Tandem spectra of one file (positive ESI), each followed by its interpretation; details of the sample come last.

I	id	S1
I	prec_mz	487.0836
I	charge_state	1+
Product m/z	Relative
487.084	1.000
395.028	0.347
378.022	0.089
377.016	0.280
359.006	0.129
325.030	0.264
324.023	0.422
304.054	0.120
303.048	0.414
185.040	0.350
[M+Na]+ of C21H20O12: Hyperoside, O=c1c(OC2OC(CO)C(O)C(O)C2O)c(-c2ccc(O)c(O)c2)oc2cc(O)cc(O)c12, or an isomer much like it. Likely class: Flavonoids. Confidence 0.95. RT = 3.8 min.
Peak formulas, by exact mass: 487.084 precursor; 303.048 C15H11O7+; 185.040 C6H10NaO5+
Structure candidates for C21H20O12 [M+Na]+, most likely first: 0.41 Hyperoside, O=c1c(OC2OC(CO)C(O)C(O)C2O)c(-c2ccc(O)c(O)c2)oc2cc(O)cc(O)c12; 0.04 Spiraeoside, O=c1c(O)c(-c2ccc(OC3OC(CO)C(O)C(O)C3O)c(O)c2)oc2cc(O)cc(O)c12; 0.55 other

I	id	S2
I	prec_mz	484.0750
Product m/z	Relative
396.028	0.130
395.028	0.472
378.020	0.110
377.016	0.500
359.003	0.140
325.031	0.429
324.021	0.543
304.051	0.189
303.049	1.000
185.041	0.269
Not annotated. RT = 3.8 min

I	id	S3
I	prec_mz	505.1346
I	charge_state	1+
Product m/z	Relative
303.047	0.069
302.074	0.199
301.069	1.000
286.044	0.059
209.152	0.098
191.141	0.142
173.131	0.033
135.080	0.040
C24H25O12+; most likely C24H24O12 as [M+H]+. No structure assigned. Confidence 0.96. RT = 3.9 min.
Peak formulas, by exact mass: 303.047 C15H11O7+; 301.069 C16H13O6+; 191.141 C13H19O+; 135.080 C9H11O+

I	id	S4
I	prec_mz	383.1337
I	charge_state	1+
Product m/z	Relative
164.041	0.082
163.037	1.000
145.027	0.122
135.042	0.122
C18H23O9+; most likely C18H22O9 as [M+H]+. No structure assigned. Confidence 0.93. RT = 3.9 min.
Peak formulas, by exact mass: 163.037 C9H7O3+; 145.027 C9H5O2+; 135.042 C8H7O2+
Structure candidates for C18H22O9 [M+H]+, most likely first: 0.44 Ethyl chlorogenate, CCOC(=O)C1(O)CC(O)C(O)C(OC(=O)C=Cc2ccc(O)c(O)c2)C1; 0.06 Ethyl 4-O-caffeoylquinate, CCOC(=O)C1(O)CC(O)C(OC(=O)C=Cc2ccc(O)c(O)c2)C(O)C1; 0.03 COC(=O)C1(O)CC(O)C(OC(=O)C=Cc2ccc(O)c(OC)c2)C(O)C1; 0.47 other

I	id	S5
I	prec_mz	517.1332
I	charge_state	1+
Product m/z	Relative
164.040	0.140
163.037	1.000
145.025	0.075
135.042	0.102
[M+H]+ of C25H24O12: Isochlorogenic acid A, O=C(C=Cc1ccc(O)c(O)c1)OC1CC(O)(C(=O)O)CC(OC(=O)C=Cc2ccc(O)c(O)c2)C1O, or an isomer much like it. Likely class: Organooxygen compounds. Confidence 0.94. RT = 4.0 min.
Peak formulas, by exact mass: 163.037 C9H7O3+; 135.042 C8H7O2+
Structure candidates for C25H24O12 [M+H]+, most likely first: 0.21 Isochlorogenic acid A, O=C(C=Cc1ccc(O)c(O)c1)OC1CC(O)(C(=O)O)CC(OC(=O)C=Cc2ccc(O)c(O)c2)C1O; 0.17 3,4-di-O-caffeoylquinic acid, O=C(C=Cc1ccc(O)c(O)c1)OC1CC(O)(C(=O)O)CC(O)C1OC(=O)C=Cc1ccc(O)c(O)c1; 0.13 Cynarin, O=C(C=Cc1ccc(O)c(O)c1)OC1CC(OC(=O)C=Cc2ccc(O)c(O)c2)(C(=O)O)CC(O)C1O; 0.06 1,4-Dicaffeoylquinic acid, O=C(C=Cc1ccc(O)c(O)c1)OC1C(O)CC(OC(=O)C=Cc2ccc(O)c(O)c2)(C(=O)O)CC1O; 0.43 other

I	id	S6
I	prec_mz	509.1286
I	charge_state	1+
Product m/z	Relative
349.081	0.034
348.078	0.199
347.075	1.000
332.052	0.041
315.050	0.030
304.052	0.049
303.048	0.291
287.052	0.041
Tentative: Syringetin-3-O-glucoside (C23H24O13, [M+H]+), COc1cc(-c2oc3cc(O)cc(O)c3c(=O)c2OC2OC(CO)C(O)C(O)C2O)cc(OC)c1O, or a close isomer. Compound class: Phenylpropanoids and polyketides / Flavonoids. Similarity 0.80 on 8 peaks. RT = 4.1 min.
Peak formulas, by exact mass: 347.075 C17H15O8+; 303.048 C15H11O7+; 287.052 C15H11O6+

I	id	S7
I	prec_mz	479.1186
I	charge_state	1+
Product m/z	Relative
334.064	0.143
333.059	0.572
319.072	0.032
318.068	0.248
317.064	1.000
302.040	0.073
The ion is C22H23O12+. Likely class: Flavonoids. Confidence 0.99. RT = 4.1 min.
Peak formulas, by exact mass: 333.059 C16H13O8+; 317.064 C16H13O7+

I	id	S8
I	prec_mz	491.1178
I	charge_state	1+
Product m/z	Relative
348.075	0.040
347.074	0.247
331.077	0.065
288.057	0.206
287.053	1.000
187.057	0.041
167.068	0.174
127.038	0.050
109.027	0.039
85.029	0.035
C23H23O12+; most likely C23H22O12 as [M+H]+. No structure assigned. Likely class: Flavonoids. Confidence 0.98. RT = 4.3 min.
Peak formulas, by exact mass: 347.074 C17H15O8+; 331.077 C17H15O7+; 287.053 C15H11O6+; 187.057 C8H11O5+; 167.068 C9H11O3+; 127.038 C6H7O3+

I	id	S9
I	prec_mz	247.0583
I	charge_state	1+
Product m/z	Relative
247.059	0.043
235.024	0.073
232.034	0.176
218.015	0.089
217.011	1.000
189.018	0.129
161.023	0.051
Putatively Isopimpinellin (C13H10O5, [M+H]+): COc1c2ccoc2c(OC)c2oc(=O)ccc12. Class: Phenylpropanoids and polyketides > Coumarins and derivatives. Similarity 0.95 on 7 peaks. RT = 5.2 min.
Peak formulas, by exact mass: 247.059 precursor; 161.023 C9H5O3+ (loss of C4H6O2)

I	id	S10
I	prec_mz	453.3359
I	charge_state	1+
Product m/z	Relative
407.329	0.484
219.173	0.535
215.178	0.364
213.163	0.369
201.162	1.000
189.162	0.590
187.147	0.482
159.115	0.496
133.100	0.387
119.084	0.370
The ion is C30H45O3+. Likely class: Prenol lipids. Confidence 1.00. RT = 6.1 min.
Peak formulas, by exact mass: 407.329 C29H43O+ (loss of CH2O2); 219.173 C15H23O+; 215.178 C16H23+; 213.163 C16H21+; 201.162 C15H21+; 189.162 C14H21+; 187.147 C14H19+; 159.115 C12H15+; 133.100 C10H13+; 119.084 C9H11+

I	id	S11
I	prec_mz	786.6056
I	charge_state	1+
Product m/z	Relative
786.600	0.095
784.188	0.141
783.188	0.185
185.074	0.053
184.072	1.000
The ion is C44H85NO8P+. Likely class: Glycerophospholipids. Confidence 0.99. RT = 10.5 min.
Peak formulas, by exact mass: 786.600 precursor; 184.072 C5H15NO4P+

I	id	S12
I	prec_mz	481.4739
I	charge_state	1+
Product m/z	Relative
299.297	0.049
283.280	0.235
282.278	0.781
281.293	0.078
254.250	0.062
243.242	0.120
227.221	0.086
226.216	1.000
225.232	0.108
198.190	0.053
C30H61N2O2+; most likely C30H60N2O2 as [M+H]+. No structure assigned. Confidence 0.97. RT = 10.5 min.
Peak formulas, by exact mass: 282.278 C18H36NO+; 281.293 C18H37N2+; 243.242 C14H31N2O+; 226.216 C14H28NO+; 225.232 C14H29N2+
Structure candidates for C30H60N2O2 [M+H]+, most likely first: 0.18 CCCCCCCCCCCCCCCC(=O)NCCNC(=O)CCCCCCCCCCC (in silico); 0.82 other

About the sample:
Source given for the study: food metagenome
Acquired on: maXis
Material: Blueberries
Method: dilution 1x
Project: GFOP - subsets - Qemistree
